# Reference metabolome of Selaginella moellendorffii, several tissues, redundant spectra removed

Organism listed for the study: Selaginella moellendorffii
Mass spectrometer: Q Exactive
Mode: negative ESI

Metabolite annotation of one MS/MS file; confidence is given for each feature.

{"Spectrum": "F1", "Precursor": 293.2122, "Charge": "1-", "Ce": 27.5, "mass": [293.2122, 221.1545, 185.1181, 236.1051, 220.1464, 125.0970, 197.1187, 149.0975, 57.0344, 141.1275, 97.0655, 123.0817, 167.1448, 59.0138, 251.1271, 286.0004, 66.0165, 71.0138], "intensity": [100, 20, 19, 14, 9, 6, 4, 4, 2, 1, 1, 1, 1, 1, 1, 1, 1, 1], "assignment": ["C18H29O3- precursor", "C14H21O2- loss of C4H8O", "C10H17O3-", "", "C14H20O2-•", "C8H13O-", "C11H17O3- loss of C7H12", "C10H13O-", "C3H5O-", "", "C6H9O-", "C8H11O-", "C11H19O-", "", "", "", "", ""]}
Interpretation: Composition C18H29O3-; not identified further.

{"Spectrum": "F2", "Precursor": 293.2123, "Charge": "1-", "Ce": 27.5, "mass": [293.2122, 127.1127, 153.1283, 249.2213, 57.0345, 96.9598, 221.1543, 59.0137, 181.1233, 153.0913, 220.1452, 236.1081, 111.0813, 165.0924, 228.0752, 57.0320], "intensity": [100, 35, 10, 6, 6, 4, 4, 4, 2, 1, 1, 1, 1, 1, 1, 1], "assignment": ["C18H29O3- precursor", "C8H15O-", "C10H17O-", "", "C3H5O-", "", "C14H21O2- loss of C4H8O", "C2H3O2-", "C11H17O2-", "", "", "", "", "", "", ""]}
Interpretation: Composition C18H29O3-; not identified further.

{"Spectrum": "F3", "Precursor": 293.2123, "Charge": "1-", "Ce": 27.5, "mass": [293.2115, 221.1546, 197.1183, 236.1055, 275.2008, 220.1469, 275.1674, 83.0496, 96.9602, 169.1239, 249.1881, 232.7582, 136.1020, 80.0010], "intensity": [100, 49, 34, 34, 19, 16, 4, 4, 4, 4, 4, 3, 3, 3], "assignment": ["C18H29O3- precursor", "C14H21O2- loss of C4H8O", "C11H17O3- loss of C7H12", "", "", "C14H20O2-•", "", "C5H7O-", "", "C10H17O2-", "", "", "", ""]}
Interpretation: Composition C18H29O3-; not identified further.

{"Spectrum": "F4", "Precursor": 294.0984, "Charge": "1-", "Ce": 27.5, "mass": [82.0298, 294.0983, 100.0404, 98.0246, 134.0372, 122.0373, 250.1086, 149.0603, 207.0901, 59.0138, 248.0929, 235.0849, 89.0246, 121.0289, 72.0452, 132.0296, 71.0140, 234.2585, 208.9818, 105.8488, 60.0169, 113.0462], "intensity": [100, 100, 61, 47, 47, 39, 31, 26, 20, 15, 10, 5, 4, 3, 3, 3, 3, 3, 2, 2, 2, 2], "assignment": ["C4H4NO-", "C14H16NO6- precursor", "C4H6NO2-", "C4H4NO2-", "C8H6O2-•", "C7H6O2-•", "C13H16NO4- loss of CO2", "C9H9O2-", "C11H13NO3-•", "C2H3O2-", "C13H14NO4- loss of CH2O2", "", "C3H5O3-", "", "", "", "", "", "", "", "", ""]}
Interpretation: Composition C14H16NO6-; not identified further.

{"Spectrum": "F5", "Precursor": 295.1912, "Charge": "1-", "Ce": 27.5, "mass": [183.1027, 295.1912, 111.0810, 59.0138, 277.1823, 157.1311], "intensity": [100, 51, 24, 23, 15, 12], "assignment": ["C10H15O3-", "C17H27O4- precursor", "C7H11O-", "C2H3O2-", "C17H25O3- loss of H2O", ""]}
Interpretation: Composition C17H27O4-; not identified further.

{"Spectrum": "F6", "Precursor": 295.1914, "Charge": "1-", "Ce": 27.5, "mass": [295.1916, 277.1807, 233.1910, 167.1077, 165.1288, 259.1691, 59.0137, 149.0970, 179.1445, 141.0924, 151.1127, 83.0502, 113.0974, 277.1501, 139.1120, 205.1593, 137.0972, 195.1052, 157.0865], "intensity": [100, 78, 23, 15, 14, 8, 8, 7, 4, 3, 3, 3, 2, 2, 2, 2, 2, 2, 2], "assignment": ["C17H27O4- precursor", "C17H25O3- loss of H2O", "C16H25O- loss of CH2O3", "C10H15O2-", "C11H17O-", "", "C2H3O2-", "C10H13O-", "C12H19O-", "C8H13O2-", "", "", "", "", "", "", "", "", ""]}
Interpretation: Composition C17H27O4-; not identified further.

{"Spectrum": "F7", "Precursor": 295.1915, "Charge": "1-", "Ce": 27.5, "mass": [295.1922, 183.1024, 111.0812, 277.1791, 237.1490, 197.1181, 195.1382, 94.8609, 115.9867, 123.9604], "intensity": [100, 96, 44, 15, 13, 11, 9, 8, 8, 7], "assignment": ["C17H27O4- precursor", "C10H15O3-", "C7H11O-", "", "", "C11H17O3- loss of C6H10O", "", "", "", ""]}
Interpretation: Composition C17H27O4-; not identified further.

{"Spectrum": "F8", "Precursor": 295.2276, "Charge": "1-", "Ce": 27.5, "mass": [295.2278, 277.2177, 169.1236, 141.1282, 197.1166, 56.0032, 94.0556], "intensity": [100, 13, 2, 1, 1, 1, 1], "assignment": ["C18H31O3- precursor", "C18H29O2- loss of H2O", "C10H17O2-", "C9H17O-", "", "", ""]}
Interpretation: Composition C18H31O3-; not identified further. Likely class: Fatty Acyls.
